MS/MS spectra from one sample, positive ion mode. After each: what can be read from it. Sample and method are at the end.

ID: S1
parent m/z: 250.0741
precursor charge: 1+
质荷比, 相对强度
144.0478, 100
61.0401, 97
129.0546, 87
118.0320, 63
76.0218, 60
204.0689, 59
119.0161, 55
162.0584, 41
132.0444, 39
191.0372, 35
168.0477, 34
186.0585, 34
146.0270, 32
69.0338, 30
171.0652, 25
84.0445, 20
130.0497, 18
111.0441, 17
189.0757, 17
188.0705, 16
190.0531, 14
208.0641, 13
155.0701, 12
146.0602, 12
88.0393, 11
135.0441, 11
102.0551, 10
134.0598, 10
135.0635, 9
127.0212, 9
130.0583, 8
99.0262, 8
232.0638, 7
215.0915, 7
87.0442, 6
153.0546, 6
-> C9H16NO5S+; most likely C9H15NO5S as [M+H]+. No structure assigned. Likely class: Carboxylic acids and derivatives. (p = 0.97). Elutes at 1.0 min.
Candidates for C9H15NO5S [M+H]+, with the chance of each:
  CC(=O)NC(CSCC(C)C(=O)O)C(=O)O, p=0.15
  3-[(2R)-2-acetamido-2-carboxyethyl]sulfanylbutanoic acid, CC(=O)NC(CSC(C)CC(=O)O)C(=O)O, p=0.10
  not listed, p=0.75
Peak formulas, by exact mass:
  m/z 69.0338 C4H5O+
  m/z 76.0218 C2H6NS+
  m/z 84.0445 C4H6NO+
  m/z 87.0442 C4H7O2+
  m/z 88.0393 C3H6NO2+
  m/z 99.0262 C5H7S+
  m/z 102.0551 C4H8NO2+
  m/z 111.0441 C6H7O2+
  m/z 118.0320 C4H8NOS+
  m/z 119.0161 C4H7O2S+
  m/z 127.0212 C6H7OS+
  m/z 129.0546 C6H9O3+
  m/z 130.0497 C5H8NO3+
  m/z 132.0444 C8H6NO+
  m/z 134.0598 C8H8NO+
  m/z 135.0441 C8H7O2+
  m/z 144.0478 C6H10NOS+
  m/z 146.0270 C5H8NO2S+
  m/z 146.0602 C9H8NO+
  m/z 153.0546 C8H9O3+ (CH7NO2S lost)
  m/z 155.0701 C8H11O3+ (CH5NO2S lost)
  m/z 162.0584 C6H12NO2S+ (C3H4O3 lost)
  m/z 168.0477 C8H10NOS+ (CH6O4 lost)
  m/z 171.0652 C8H11O4+ (CH5NOS lost)
  m/z 186.0585 C8H12NO2S+ (CH2O2 + H2O lost)
  m/z 189.0757 C8H13O5+ (CH3NS lost)
  m/z 190.0531 C7H12NO3S+ (C2H4O2 lost)
  m/z 191.0372 C7H11O4S+ (C2H5NO lost)
  m/z 204.0689 C8H14NO3S+ (CH2O2 lost)
  m/z 208.0641 C7H14NO4S+ (C2H2O lost)
  m/z 232.0638 C9H14NO4S+ (H2O lost)

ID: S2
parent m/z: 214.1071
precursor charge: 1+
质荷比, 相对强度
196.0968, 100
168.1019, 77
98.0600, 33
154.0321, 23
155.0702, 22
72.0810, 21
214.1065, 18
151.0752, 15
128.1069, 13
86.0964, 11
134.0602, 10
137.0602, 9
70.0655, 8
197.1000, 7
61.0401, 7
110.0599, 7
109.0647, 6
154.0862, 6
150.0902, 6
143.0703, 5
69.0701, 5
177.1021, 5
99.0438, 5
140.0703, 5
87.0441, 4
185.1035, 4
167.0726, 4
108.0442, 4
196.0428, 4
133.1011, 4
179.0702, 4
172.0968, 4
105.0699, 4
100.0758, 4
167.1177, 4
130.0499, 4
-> C10H16NO4+; most likely C10H15NO4 as [M+H]+. No structure assigned. (p = 0.91). Elutes at 1.0 min.
Candidates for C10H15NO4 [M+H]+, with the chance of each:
  kainic acid, C=C(C)C1CNC(C(=O)O)C1CC(=O)O, p=0.14
  2-amino-4-cyclopentylidenepentanedioic acid, NC(CC(C(=O)O)=C1CCCC1)C(=O)O, p=0.04
  not listed, p=0.82
Peak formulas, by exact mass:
  m/z 69.0701 C5H9+
  m/z 70.0655 C4H8N+
  m/z 72.0810 C4H10N+
  m/z 86.0964 C5H12N+
  m/z 87.0441 C4H7O2+
  m/z 98.0600 C5H8NO+
  m/z 99.0438 C5H7O2+
  m/z 108.0442 C6H6NO+
  m/z 109.0647 C7H9O+
  m/z 110.0599 C6H8NO+
  m/z 128.1069 C7H14NO+ (C3H2O3 lost)
  m/z 134.0602 C8H8NO+ (C2H8O3 lost)
  m/z 137.0602 C8H9O2+ (C2H7NO2 lost)
  m/z 140.0703 C7H10NO2+ (C3H6O2 lost)
  m/z 143.0703 C7H11O3+ (C3H5NO lost)
  m/z 151.0752 C9H11O2+ (CH5NO2 lost)
  m/z 154.0862 C8H12NO2+ (C2H4O2 lost)
  m/z 155.0702 C8H11O3+ (C2H5NO lost)
  m/z 168.1019 C9H14NO2+ (CH2O2 lost)
  m/z 172.0968 C8H14NO3+ (C2H2O lost)
  m/z 179.0702 C10H11O3+ (H2O + NH3 lost)
  m/z 196.0968 C10H14NO3+ (H2O lost)
  m/z 214.1065 C10H16NO4+ precursor

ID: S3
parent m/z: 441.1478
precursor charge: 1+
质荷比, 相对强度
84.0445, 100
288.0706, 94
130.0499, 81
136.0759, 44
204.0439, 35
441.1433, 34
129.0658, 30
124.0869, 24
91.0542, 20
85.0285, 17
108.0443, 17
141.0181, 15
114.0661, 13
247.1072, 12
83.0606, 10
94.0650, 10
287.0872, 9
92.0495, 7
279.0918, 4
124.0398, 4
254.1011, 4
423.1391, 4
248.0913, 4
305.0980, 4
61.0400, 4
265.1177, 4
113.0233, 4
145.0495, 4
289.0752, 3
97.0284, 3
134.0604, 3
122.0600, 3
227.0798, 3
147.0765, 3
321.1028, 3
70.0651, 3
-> C19H25N2O10+; most likely C19H24N2O10 as [M+H]+. No structure assigned. Likely class: Carboxylic acids and derivatives. (p = 0.96). Elutes at 1.0 min.
Candidates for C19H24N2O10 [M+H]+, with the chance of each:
  NC(=O)CCC(NC(=O)Cc1ccccc1)C(=O)OC1OC(C(=O)O)C(O)C(O)C1O (in silico), p=0.10
  not listed, p=0.90
Peak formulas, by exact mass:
  m/z 83.0606 C4H7N2+
  m/z 84.0445 C4H6NO+
  m/z 85.0285 C4H5O2+
  m/z 91.0542 C7H7+
  m/z 92.0495 C6H6N+
  m/z 94.0650 C6H8N+
  m/z 108.0443 C6H6NO+
  m/z 124.0398 C6H6NO2+
  m/z 129.0658 C5H9N2O2+
  m/z 130.0499 C5H8NO3+
  m/z 136.0759 C8H10NO+
  m/z 141.0181 C6H5O4+
  m/z 247.1072 C13H15N2O3+
  m/z 248.0913 C13H14NO4+
  m/z 254.1011 C12H16NO5+
  m/z 287.0872 C11H15N2O7+
  m/z 288.0706 C11H14NO8+
  m/z 423.1391 C19H23N2O9+ (H2O lost)

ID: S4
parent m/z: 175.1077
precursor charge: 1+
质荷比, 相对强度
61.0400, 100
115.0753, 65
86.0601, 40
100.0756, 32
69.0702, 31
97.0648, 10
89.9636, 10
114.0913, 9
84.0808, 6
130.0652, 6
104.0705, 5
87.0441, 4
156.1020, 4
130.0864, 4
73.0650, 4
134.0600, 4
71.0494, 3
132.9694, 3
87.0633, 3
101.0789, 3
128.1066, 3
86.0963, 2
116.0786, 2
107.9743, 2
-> C7H15N2O3+; most likely C7H14N2O3 as [M+H]+. No structure assigned. (p = 0.96). Elutes at 1.0 min.
Peak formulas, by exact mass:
  m/z 69.0702 C5H9+
  m/z 73.0650 C4H9O+
  m/z 84.0808 C5H10N+ (C2H5NO3 lost)
  m/z 86.0601 C4H8NO+ (C3H7NO2 lost)
  m/z 87.0441 C4H7O2+ (C3H8N2O lost)
  m/z 97.0648 C6H9O+ (CH6N2O2 lost)
  m/z 100.0756 C5H10NO+ (C2H5NO2 lost)
  m/z 104.0705 C4H10NO2+ (C3H5NO lost)
  m/z 114.0913 C6H12NO+ (CH3NO2 lost)
  m/z 115.0753 C6H11O2+ (CH4N2O lost)
  m/z 130.0864 C6H12NO2+ (CH3NO lost)

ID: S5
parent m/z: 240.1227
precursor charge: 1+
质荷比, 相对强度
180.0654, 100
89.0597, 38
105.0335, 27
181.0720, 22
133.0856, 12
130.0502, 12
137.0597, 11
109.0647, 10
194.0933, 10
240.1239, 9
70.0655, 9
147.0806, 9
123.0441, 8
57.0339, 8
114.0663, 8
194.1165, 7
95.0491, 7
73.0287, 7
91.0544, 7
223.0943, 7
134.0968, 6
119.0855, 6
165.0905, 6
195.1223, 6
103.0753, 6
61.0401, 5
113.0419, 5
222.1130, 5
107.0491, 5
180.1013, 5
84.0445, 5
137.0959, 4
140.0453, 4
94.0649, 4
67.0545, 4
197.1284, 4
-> C12H18NO4+; most likely C12H17NO4 as [M+H]+. No structure assigned. (p = 0.84). Elutes at 1.0 min.
Peak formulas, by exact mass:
  m/z 57.0339 C3H5O+
  m/z 67.0545 C5H7+
  m/z 70.0655 C4H8N+
  m/z 73.0287 C3H5O2+
  m/z 84.0445 C4H6NO+
  m/z 89.0597 C4H9O2+
  m/z 91.0544 C7H7+
  m/z 94.0649 C6H8N+
  m/z 95.0491 C6H7O+
  m/z 103.0753 C5H11O2+
  m/z 105.0335 C7H5O+
  m/z 107.0491 C7H7O+
  m/z 109.0647 C7H9O+
  m/z 119.0855 C9H11+
  m/z 123.0441 C7H7O2+
  m/z 130.0502 C5H8NO3+
  m/z 133.0856 C6H13O3+
  m/z 134.0968 C9H12N+
  m/z 137.0597 C8H9O2+
  m/z 137.0959 C9H13O+
  m/z 147.0806 C10H11O+ (C2H7NO3 lost)
  m/z 165.0905 C10H13O2+ (C2H5NO2 lost)
  m/z 180.0654 C9H10NO3+ (C3H8O lost)
  m/z 180.1013 C10H14NO2+ (C2H4O2 lost)
  m/z 194.1165 C11H16NO2+ (CH2O2 lost)
  m/z 222.1130 C12H16NO3+ (H2O lost)
  m/z 240.1239 C12H18NO4+ precursor

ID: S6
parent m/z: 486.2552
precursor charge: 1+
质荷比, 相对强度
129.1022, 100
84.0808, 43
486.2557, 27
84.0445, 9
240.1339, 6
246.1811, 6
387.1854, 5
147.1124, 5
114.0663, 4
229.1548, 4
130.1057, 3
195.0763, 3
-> The ion is C21H36N5O8+. (p = 0.91). Elutes at 1.0 min.
Peak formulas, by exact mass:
  m/z 84.0445 C4H6NO+
  m/z 84.0808 C5H10N+
  m/z 129.1022 C6H13N2O+
  m/z 147.1124 C6H15N2O2+
  m/z 240.1339 C11H18N3O3+
  m/z 246.1811 C11H24N3O3+
  m/z 486.2557 C21H36N5O8+ precursor

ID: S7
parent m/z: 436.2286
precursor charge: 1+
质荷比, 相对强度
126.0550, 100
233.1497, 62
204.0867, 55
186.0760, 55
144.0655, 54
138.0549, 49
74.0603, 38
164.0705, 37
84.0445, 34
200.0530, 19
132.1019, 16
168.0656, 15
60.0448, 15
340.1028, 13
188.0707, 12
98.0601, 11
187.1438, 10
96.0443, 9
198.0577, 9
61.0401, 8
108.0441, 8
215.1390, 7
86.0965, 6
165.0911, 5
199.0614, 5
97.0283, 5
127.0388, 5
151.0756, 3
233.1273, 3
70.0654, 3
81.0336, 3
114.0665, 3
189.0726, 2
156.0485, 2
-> C18H34N3O9+; most likely C18H33N3O9 as [M+H]+. No structure assigned. Likely class: Organooxygen compounds. (p = 0.98). Elutes at 1.0 min.
Candidates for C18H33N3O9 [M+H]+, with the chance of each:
  CC(=O)NC1C(OC(C)C(N)C(=O)NC(CC(C)C)C(=O)O)OC(CO)C(O)C1O (in silico), p=0.10
  CCC(C)C(NC(=O)C(N)C(C)OC1OC(CO)C(O)C(O)C1NC(C)=O)C(=O)O (in silico), p=0.06
  not listed, p=0.84
Peak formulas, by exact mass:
  m/z 60.0448 C2H6NO+
  m/z 74.0603 C3H8NO+
  m/z 84.0445 C4H6NO+
  m/z 86.0965 C5H12N+
  m/z 96.0443 C5H6NO+
  m/z 97.0283 C5H5O2+
  m/z 98.0601 C5H8NO+
  m/z 108.0441 C6H6NO+
  m/z 126.0550 C6H8NO2+
  m/z 127.0388 C6H7O3+
  m/z 132.1019 C6H14NO2+
  m/z 138.0549 C7H8NO2+
  m/z 144.0655 C6H10NO3+
  m/z 164.0705 C9H10NO2+
  m/z 165.0911 C10H13O2+
  m/z 168.0656 C8H10NO3+
  m/z 186.0760 C8H12NO4+
  m/z 187.1438 C9H19N2O2+
  m/z 188.0707 C11H10NO2+
  m/z 204.0867 C8H14NO5+
  m/z 215.1390 C10H19N2O3+
  m/z 233.1497 C10H21N2O4+

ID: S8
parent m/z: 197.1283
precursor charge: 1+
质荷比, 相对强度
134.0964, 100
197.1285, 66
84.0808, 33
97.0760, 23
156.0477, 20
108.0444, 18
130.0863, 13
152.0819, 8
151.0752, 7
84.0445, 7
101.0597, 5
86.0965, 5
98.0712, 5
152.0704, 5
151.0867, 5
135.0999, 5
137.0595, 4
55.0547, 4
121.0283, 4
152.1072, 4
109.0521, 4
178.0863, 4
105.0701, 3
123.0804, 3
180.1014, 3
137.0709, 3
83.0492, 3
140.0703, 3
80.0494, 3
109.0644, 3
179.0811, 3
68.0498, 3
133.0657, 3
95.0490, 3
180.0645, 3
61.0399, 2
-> Tentative composition C10H17N2O2+. (p = 0.90). Elutes at 1.0 min.
Peak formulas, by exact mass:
  m/z 55.0547 C4H7+
  m/z 84.0445 C4H6NO+
  m/z 84.0808 C5H10N+
  m/z 86.0965 C5H12N+
  m/z 97.0760 C5H9N2+
  m/z 101.0597 C5H9O2+ (C5H8N2 lost)
  m/z 108.0444 C6H6NO+ (C4H11NO lost)
  m/z 130.0863 C6H12NO2+ (C4H5N lost)
  m/z 134.0964 C9H12N+ (CH5NO2 lost)
  m/z 137.0595 C8H9O2+ (C2H8N2 lost)
  m/z 151.0752 C9H11O2+ (CH6N2 lost)
  m/z 151.0867 C8H11N2O+ (C2H6O lost)
  m/z 152.0704 C8H10NO2+ (C2H7N lost)
  m/z 152.1072 C9H14NO+ (CH3NO lost)
  m/z 197.1285 C10H17N2O2+ precursor

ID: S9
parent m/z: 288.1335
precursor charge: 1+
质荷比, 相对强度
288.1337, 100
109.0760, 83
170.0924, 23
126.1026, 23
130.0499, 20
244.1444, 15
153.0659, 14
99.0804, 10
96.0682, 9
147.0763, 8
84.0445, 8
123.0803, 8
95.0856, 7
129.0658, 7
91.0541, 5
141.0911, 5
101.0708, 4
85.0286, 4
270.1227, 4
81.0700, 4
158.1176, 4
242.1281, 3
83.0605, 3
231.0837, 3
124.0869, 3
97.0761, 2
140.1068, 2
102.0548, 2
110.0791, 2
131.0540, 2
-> The ion is C15H18N3O3+. (p = 1.00). Elutes at 1.1 min.
Peak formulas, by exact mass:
  m/z 81.0700 C6H9+
  m/z 83.0605 C4H7N2+
  m/z 84.0445 C4H6NO+
  m/z 85.0286 C4H5O2+
  m/z 91.0541 C7H7+
  m/z 95.0856 C7H11+
  m/z 99.0804 C6H11O+
  m/z 101.0708 C4H9N2O+
  m/z 109.0760 C6H9N2+
  m/z 123.0803 C8H11O+
  m/z 124.0869 C6H10N3+
  m/z 126.1026 C6H12N3+
  m/z 129.0658 C5H9N2O2+
  m/z 130.0499 C5H8NO3+
  m/z 141.0911 C8H13O2+
  m/z 147.0763 C5H11N2O3+
  m/z 153.0659 C7H9N2O2+
  m/z 170.0924 C7H12N3O2+
  m/z 242.1281 C14H16N3O+ (CH2O2 lost)
  m/z 244.1444 C14H18N3O+ (CO2 lost)
  m/z 270.1227 C15H16N3O2+ (H2O lost)
  m/z 288.1337 C15H18N3O3+ precursor

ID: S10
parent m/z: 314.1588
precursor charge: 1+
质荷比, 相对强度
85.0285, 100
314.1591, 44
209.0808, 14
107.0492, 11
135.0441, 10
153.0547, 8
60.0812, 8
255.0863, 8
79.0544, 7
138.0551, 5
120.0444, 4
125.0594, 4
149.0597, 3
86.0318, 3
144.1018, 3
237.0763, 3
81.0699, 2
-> The ion is C15H24NO6+. (p = 1.00). Elutes at 1.1 min.
Peak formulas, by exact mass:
  m/z 60.0812 C3H10N+
  m/z 79.0544 C6H7+
  m/z 85.0285 C4H5O2+
  m/z 107.0492 C7H7O+
  m/z 120.0444 C7H6NO+
  m/z 125.0594 C7H9O2+
  m/z 135.0441 C8H7O2+
  m/z 138.0551 C7H8NO2+
  m/z 153.0547 C8H9O3+
  m/z 209.0808 C11H13O4+
  m/z 255.0863 C12H15O6+ (C3H9N lost)
  m/z 314.1591 C15H24NO6+ precursor

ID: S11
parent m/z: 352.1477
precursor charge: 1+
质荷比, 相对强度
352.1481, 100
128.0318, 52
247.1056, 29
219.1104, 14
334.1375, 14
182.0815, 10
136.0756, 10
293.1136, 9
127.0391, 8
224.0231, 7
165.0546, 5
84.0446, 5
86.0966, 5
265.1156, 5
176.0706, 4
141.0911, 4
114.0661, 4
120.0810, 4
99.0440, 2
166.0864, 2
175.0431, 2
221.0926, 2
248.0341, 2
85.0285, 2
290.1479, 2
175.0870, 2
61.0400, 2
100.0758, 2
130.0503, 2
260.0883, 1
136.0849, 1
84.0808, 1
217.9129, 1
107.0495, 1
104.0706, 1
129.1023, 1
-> C14H23N3NaO6+; most likely C14H23N3O6 as [M+Na]+. No structure assigned. (p = 0.91). Elutes at 1.1 min.
Peak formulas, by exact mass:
  m/z 84.0446 C4H6NO+
  m/z 86.0966 C5H12N+
  m/z 99.0440 C5H7O2+
  m/z 114.0661 C4H8N3O+
  m/z 120.0810 C8H10N+
  m/z 127.0391 C6H7O3+
  m/z 128.0318 C3H7NNaO3+
  m/z 136.0756 C8H10NO+
  m/z 141.0911 C8H13O2+
  m/z 165.0546 C9H9O3+
  m/z 166.0864 C9H12NO2+
  m/z 176.0706 C10H10NO2+
  m/z 182.0815 C9H12NO3+
  m/z 219.1104 C10H16N2NaO2+
  m/z 247.1056 C11H16N2NaO3+
  m/z 265.1156 C11H18N2NaO4+ (C3H5NO2 lost)
  m/z 293.1136 C14H17N2O5+ (H6NNaO lost)
  m/z 334.1375 C14H21N3NaO5+ (H2O lost)
  m/z 352.1481 C14H23N3NaO6+ precursor

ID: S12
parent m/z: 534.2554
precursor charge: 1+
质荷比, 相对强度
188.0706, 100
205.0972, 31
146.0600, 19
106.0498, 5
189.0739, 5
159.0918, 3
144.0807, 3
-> The ion is C25H36N5O8+. (p = 0.90). Elutes at 1.1 min.
Peak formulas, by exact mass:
  m/z 106.0498 C3H8NO3+
  m/z 146.0600 C9H8NO+
  m/z 188.0706 C11H10NO2+
  m/z 205.0972 C11H13N2O2+

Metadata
Source: Homo sapiens
Acquired on: Q Exactive
Study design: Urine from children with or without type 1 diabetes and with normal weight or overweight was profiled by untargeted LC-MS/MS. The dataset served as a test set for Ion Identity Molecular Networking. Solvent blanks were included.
Method: C18 RP-UHPLC, positive mode, Q Exactive
Material: urine
Clinical group: no diabetes, overweight
Title: IIN - Seed Urine Data
